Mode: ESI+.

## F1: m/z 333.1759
72.0808 23 C4H10N+
74.0599 32 C3H8NO+
84.0808 28 C5H10N+
87.0553 24 C3H7N2O+
129.1021 69 C6H13N2O+
143.0812 38 C6H11N2O2+ (C7H14N2O4 lost)
171.0764 48 C7H11N2O3+ (C6H14N2O3 lost)
183.1127 23 C9H15N2O2+ (C4H10N2O4 lost)
188.1028 100 C7H14N3O3+ (C6H11NO3 lost)
216.0974 93 C8H14N3O4+ (C5H11NO2 lost)
219.1339 38 C9H19N2O4+ (C4H6N2O2 lost)
229.1172 29 C10H17N2O4+ (C3H8N2O2 lost)
270.1450 34 C12H20N3O4+ (CH5NO2 lost)
315.1662 58 C13H23N4O5+ (H2O lost)
Call: Ion C13H25N4O6+, likely [M+H]+ of C13H24N4O6; structure open. Eluted at 6.8 min.
Chance of each structure for C13H24N4O6 [M+H]+: Asn-Thr-Val, CC(C)C(NC(=O)C(NC(=O)C(N)CC(N)=O)C(C)O)C(=O)O, p=0.44 | none of these, p=0.56

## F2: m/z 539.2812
70.0650 18 C4H8N+
126.0548 4
147.0761 6 C5H11N2O3+
171.1125 22 C8H15N2O2+
195.1125 7 C10H15N2O2+
199.1075 18 C9H15N2O3+
244.1287 40 C10H18N3O4+
278.1494 7 C14H20N3O3+
296.1598 12 C14H22N3O4+
324.1541 2
341.1812 100 C15H25N4O5+ (C9H14N2O3 lost)
438.2335 15 C20H32N5O6+ (C4H7NO2 lost)
539.2822 26 precursor
Call: Ion C24H39N6O8+, likely [M+H]+ of C24H38N6O8; structure open. Likely class: Polypeptides. Eluted at 6.8 min.
Chance of each structure for C24H38N6O8 [M+H]+: CC(O)C(N)C(=O)N1CCCC1C(=O)N1CCCC1C(=O)N1CCCC1C(=O)NC(CCC(N)=O)C(=O)O (in silico), p=0.20 | none of these, p=0.80

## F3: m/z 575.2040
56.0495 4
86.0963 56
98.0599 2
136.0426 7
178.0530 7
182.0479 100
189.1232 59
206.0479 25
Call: No annotation. Eluted at 6.8 min.

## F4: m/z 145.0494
55.0181 7 C3H3O+ (C3H6O3 lost)
57.0337 5 C3H5O+ (C3H4O3 lost)
69.0335 8 C4H5O+ (C2H4O3 lost)
71.0491 28 C4H7O+ (C2H2O3 lost)
81.0332 11 C5H5O+ (CH2O2 + H2O lost)
85.0282 19 C4H5O2+ (C2H4O2 lost)
98.0600 16
99.0440 100 C5H7O2+ (CH2O2 lost)
99.0632 77
116.9660 8
121.9660 21
122.0190 26
127.0388 35 C6H7O3+ (H2O lost)
145.0501 27 precursor
Call: The ion is C6H9O4+. Eluted at 6.8 min.

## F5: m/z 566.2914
70.0650 11 C4H8N+
147.0762 5 C5H11N2O3+
181.0968 4 C9H13N2O2+
195.1130 4
198.1235 5 C9H16N3O2+
208.1078 9 C10H14N3O2+
209.0915 14 C10H13N2O3+
244.1287 29 C10H18N3O4+
306.1448 4
323.1718 6 C15H23N4O4+
324.1562 3
341.1814 100 C15H25N4O5+
548.2831 15 C25H38N7O7+ (H2O lost)
566.2914 5 precursor
Call: Ion C25H40N7O8+, likely [M+H]+ of C25H39N7O8; structure open. Likely class: Polypeptides. Eluted at 6.9 min.
Chance of each structure for C25H39N7O8 [M+H]+: NC(=O)CCC(N)C(=O)N1CCCC1C(=O)N1CCCC1C(=O)N1CCCC1C(=O)NC(CCC(N)=O)C(=O)O (in silico), p=0.18 | none of these, p=0.82

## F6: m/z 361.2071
74.0601 2
84.0441 4 C4H6NO+
86.0962 6 C5H12N+
101.0709 9 C4H9N2O+
130.0498 28 C5H8NO3+
147.0763 100 C5H11N2O3+
187.1439 69 C9H19N2O2+ (C6H10N2O4 lost)
201.1232 2
215.1388 12 C10H19N2O3+ (C5H10N2O3 lost)
260.1597 4 C11H22N3O4+ (C4H7NO2 lost)
361.2109 5 precursor
Call: Ion C15H29N4O6+, likely [M+H]+ of C15H28N4O6; structure open. Likely class: Polypeptides. Eluted at 6.9 min.

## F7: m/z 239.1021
119.0490 2 C8H7O+ (C3H8N2O3 lost)
136.0756 90 C8H10NO+ tyrosine immonium
147.0441 3 C9H7O2+ (C2H8N2O2 lost)
165.0545 44 C9H9O3+ (*C(Cc1ccc(O)cc1)C(=O)O)
182.0811 100 C9H12NO3+ (C2H3NO lost)
193.0970 50 C10H13N2O2+ (CH2O2 lost)
239.1021 10 precursor
Call: [M+H]+ of Gly-Tyr (C11H14N2O4); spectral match. NCC(O)=NC(Cc1ccc(O)cc1)C(=O)O. Belongs to Organic acids and derivatives > Carboxylic acids and derivatives. Eluted at 6.9 min.

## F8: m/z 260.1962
84.0806 17 C5H10N+ (C7H16N2O3 lost)
85.0282 2
86.0963 45 C5H12N+ (C7H14N2O3 lost)
101.1073 4 C5H13N2+ (C7H13NO3 lost)
129.1020 53 C6H13N2O+ (C6H13NO2 lost)
130.0861 26 C6H12NO2+ (C6H14N2O lost)
147.1126 100 C6H15N2O2+ (C6H11NO lost)
242.1858 9 C12H24N3O2+ (H2O lost)
243.1697 3
260.1963 61 precursor
Call: The ion is C12H26N3O3+. Likely class: Carboxylic acids and derivatives. Eluted at 6.9 min.

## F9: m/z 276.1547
84.0806 4 C5H10N+ (C6H12N2O5 lost)
86.0963 32 C5H12N+ (C6H10N2O5 lost)
106.0497 7 C3H8NO3+ (C8H14N2O2 lost)
120.0808 2
129.1022 6 C6H13N2O+ (C5H9NO4 lost)
138.0549 4
143.1178 100 C7H15N2O+ (C4H7NO4 lost)
144.1017 6 C7H14NO2+ (C4H8N2O3 lost)
161.1282 7 C7H17N2O2+ (C4H5NO3 lost)
171.1125 28 C8H15N2O2+ (C3H7NO3 lost)
173.0556 3
201.1237 4 C9H17N2O3+ (C2H5NO2 lost)
258.1447 11 C11H20N3O4+ (H2O lost)
259.0820 3
Call: Ion C11H22N3O5+, likely [M+H]+ of C11H21N3O5; structure open. Likely class: Polypeptides. Eluted at 6.9 min.
Chance of each structure for C11H21N3O5 [M+H]+: Gly-Leu-Ser, CC(C)CC(NC(=O)CN)C(=O)NC(CO)C(=O)O, p=0.15 | none of these, p=0.85

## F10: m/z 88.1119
53.0025 5
55.0545 3
70.0651 10
71.0855 100 C5H11+ (NH3 lost)
88.1120 47 precursor
Call: The ion is C5H14N+. Likely class: Organonitrogen compounds. Eluted at 6.9 min.

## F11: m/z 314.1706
70.0651 60 C4H8N+
74.0599 9 C3H8NO+
116.0705 25 C5H10NO2+ (C9H14N2O3 lost)
127.0864 6 C6H11N2O+ (C8H13NO4 lost)
153.1016 5 C8H13N2O+ (C6H11NO4 lost)
155.0814 11 C7H11N2O2+ (C7H13NO3 lost)
171.1125 93 C8H15N2O2+ (C6H9NO3 lost)
181.0966 5 C9H13N2O2+ (C5H11NO3 lost)
199.1074 88 C9H15N2O3+ (C5H9NO2 lost)
213.1229 100 C10H17N2O3+ (C4H7NO2 lost)
217.1182 2
270.1446 2
296.1595 4
314.1703 38 precursor
Call: The ion is C14H24N3O5+. Likely class: Polypeptides. Eluted at 7.0 min.

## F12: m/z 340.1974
70.0651 15 C4H8N+
101.0709 6 C4H9N2O+
110.0712 100 C5H8N3+
136.0758 26 C8H10NO+
138.0661 11 C6H8N3O+
181.1083 32 C8H13N4O+ (C7H13NO3 lost)
209.1034 83 C9H13N4O2+ (C6H13NO2 lost)
209.1391 8 C10H17N4O+ (C5H9NO3 lost)
227.1135 8 C9H15N4O3+ (C6H11NO lost)
237.1221 84
239.1023 12 C11H15N2O4+ (C4H11N3 lost)
265.1183 9 C13H17N2O4+ (C2H9N3 lost)
304.1766 9 C15H22N5O2+ (2 H2O lost)
340.1971 47 precursor
Call: Ion C15H26N5O4+, likely [M+H]+ of C15H25N5O4; structure open. Eluted at 7.0 min.
Chance of each structure for C15H25N5O4 [M+H]+: CCC(C)C(NC(=O)C(C)NC(=O)C(N)Cc1cnc[nH]1)C(=O)O, p=0.08 | CC(C)CC(NC(=O)C(C)NC(=O)C(N)Cc1cnc[nH]1)C(=O)O, p=0.06 | none of these, p=0.86

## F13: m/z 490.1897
85.0283 3
120.0806 100 C8H10N+
127.0388 7 C6H7O3+
162.0913 3
166.0860 18 C9H12NO2+
232.0959 4
246.1123 10 C14H16NO3+
264.1225 7 C14H18NO4+
274.1066 8
292.1178 16 C15H18NO5+ (C6H14O7 lost)
310.1279 23 C15H20NO6+ (C6H12O6 lost)
328.1379 7 C15H22NO7+ (C6H10O5 lost)
436.1594 9 C21H26NO9+ (3 H2O lost)
454.1699 6 C21H28NO10+ (2 H2O lost)
Call: Ion C21H32NO12+, likely [M+H]+ of C21H31NO12; structure open. Likely class: Carboxylic acids and derivatives. Eluted at 7.0 min.

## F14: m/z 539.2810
70.0650 16 C4H8N+
126.0548 6 C6H8NO2+
147.0762 6 C5H11N2O3+
171.1125 22 C8H15N2O2+
195.1124 5 C10H15N2O2+
199.1073 16 C9H15N2O3+
204.0864 3
244.1288 36 C10H18N3O4+
278.1494 7 C14H20N3O3+
296.1601 10 C14H22N3O4+
324.1548 3
341.1813 100 C15H25N4O5+ (C9H14N2O3 lost)
438.2342 17 C20H32N5O6+ (C4H7NO2 lost)
539.2809 27 precursor
Call: Ion C24H39N6O8+, likely [M+H]+ of C24H38N6O8; structure open. Likely class: Polypeptides. Eluted at 7.0 min.
Chance of each structure for C24H38N6O8 [M+H]+: CC(O)C(N)C(=O)N1CCCC1C(=O)N1CCCC1C(=O)N1CCCC1C(=O)NC(CCC(N)=O)C(=O)O (in silico), p=0.20 | none of these, p=0.80

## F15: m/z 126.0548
56.9650 3
70.0651 80 C4H8N+ (C2O2 lost)
80.0493 13 C5H6N+ (CH2O2 lost)
84.0443 15 C4H6NO+ (C2H2O lost)
84.0807 2
84.9595 26
92.0795 3
98.0599 100 C5H8NO+ (CO lost)
102.9703 5
108.0442 4 C6H6NO+ (H2O lost)
120.9808 2
126.0548 27 precursor
Call: The ion is C6H8NO2+. Eluted at 7.0 min.

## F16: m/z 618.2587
86.0963 100 C5H12N+
127.0389 4 C6H7O3+
132.1019 16 C6H14NO2+
174.1123 3
230.1380 2
240.1233 5 C12H18NO4+
248.1486 5 C11H22NO5+
258.1334 24 C12H20NO5+
276.1437 20 C12H22NO6+
420.1853 3
438.1965 35 C18H32NO11+ (C6H12O6 lost)
456.2059 3
600.2421 3
618.2585 10 precursor
Call: Ion C24H44NO17+, likely [M+H]+ of C24H43NO17; structure open. Eluted at 7.0 min.

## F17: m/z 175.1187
60.0558 47
70.0651 43 C4H8N+ (C2H7N3O2 lost)
72.0807 4 C4H10N+ (C2H5N3O2 lost)
91.0541 1
112.0754 2
112.0869 5 C5H10N3+ (CH5NO2 lost)
115.0055 2
116.0705 47 C5H10NO2+ (*CCCC(N)C(=O)O)
130.0974 17 C5H12N3O+ (CH3NO lost)
157.0164 10
157.1089 4 C6H13N4O+ (H2O lost)
158.0596 2
158.0922 17 C6H12N3O2+ (NH3 lost)
175.1188 100 precursor
Call: Putatively Arginine (C6H14N4O2, [M+H]+): N=C(N)NCCCC(N)C(=O)O. (Organic acids and derivatives > Carboxylic acids and derivatives). Eluted at 7.0 min.

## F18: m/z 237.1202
70.0651 1
72.0808 7 C4H10N+ (C6H8NNaO3 lost)
110.0712 3
136.0752 3 C8H10NO+ (C2H8NNaO2 lost)
138.0524 41 C5H9NNaO2+ (C5H9NO lost)
140.0680 33 C5H11NNaO2+ (C5H7NO lost)
146.0600 6 C9H8NO+ (CH10NNaO2 lost)
166.0604 1
172.0334 2
175.1192 1
192.1017 7
209.1391 1
213.9228 1
237.1201 100 precursor
Call: Ion C10H18N2NaO3+, likely [M+Na]+ of C10H18N2O3; structure open. Likely class: Carboxylic acids and derivatives. Eluted at 7.1 min.
Chance of each structure for C10H18N2O3 [M+Na]+: H-Pro-Val-OH, CC(C)C(NC(=O)C1CCCN1)C(=O)O, p=0.10 | Valylproline, CC(C)C(N)C(=O)N1CCCC1C(=O)O, p=0.09 | none of these, p=0.81

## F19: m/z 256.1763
70.0652 6 C4H8N+ (C7H14N4O2 lost)
72.0807 8 C4H10N+ (C7H12N4O2 lost)
110.0677 3
112.0863 3 C5H10N3+ (C6H12N2O2 lost)
116.0704 9 C5H10NO2+ (C6H12N4 lost)
157.1076 8 C6H13N4O+ (C5H9NO lost)
169.1331 6 C9H17N2O+ (C2H5N3O lost)
197.1283 44 C10H17N2O2+ (CH5N3 lost)
211.1555 4 C10H19N4O+ (CH3NO lost)
215.1393 6
228.1815 25 C10H22N5O+ (CO lost)
239.1100 3
239.1501 15 C11H19N4O2+ (NH3 lost)
256.1764 100 precursor
Call: Ion C11H22N5O2+, likely [M+H]+ of C11H21N5O2; structure open. Likely class: Carboxylic acids and derivatives. Eluted at 7.1 min.
Chance of each structure for C11H21N5O2 [M+H]+: CC(C)C1NC(=O)C(CCCNC(=N)N)NC1=O (in silico), p=0.15 | none of these, p=0.85

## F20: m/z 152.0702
58.0651 1
59.0732 2
70.0652 2
81.0335 8 C5H5O+ (C3H5NO lost)
84.0807 4
107.0490 3 C7H7O+ (CH3NO lost)
107.9596 4
109.0762 2
110.0600 53 C6H8NO+ (C2H2O lost)
124.0760 2
124.0860 1
134.0603 3 C8H8NO+ (H2O lost)
134.0966 6
152.0704 100 precursor
Call: The ion is C8H10NO2+. Eluted at 7.1 min.

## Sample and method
Source: Homo sapiens
Preparation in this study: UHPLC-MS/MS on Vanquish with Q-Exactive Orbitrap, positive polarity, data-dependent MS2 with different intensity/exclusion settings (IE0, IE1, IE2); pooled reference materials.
Run details: method: LC-MS/MS positive, data-dependent MS2 setting IE2; material: vaginal fluid
Study: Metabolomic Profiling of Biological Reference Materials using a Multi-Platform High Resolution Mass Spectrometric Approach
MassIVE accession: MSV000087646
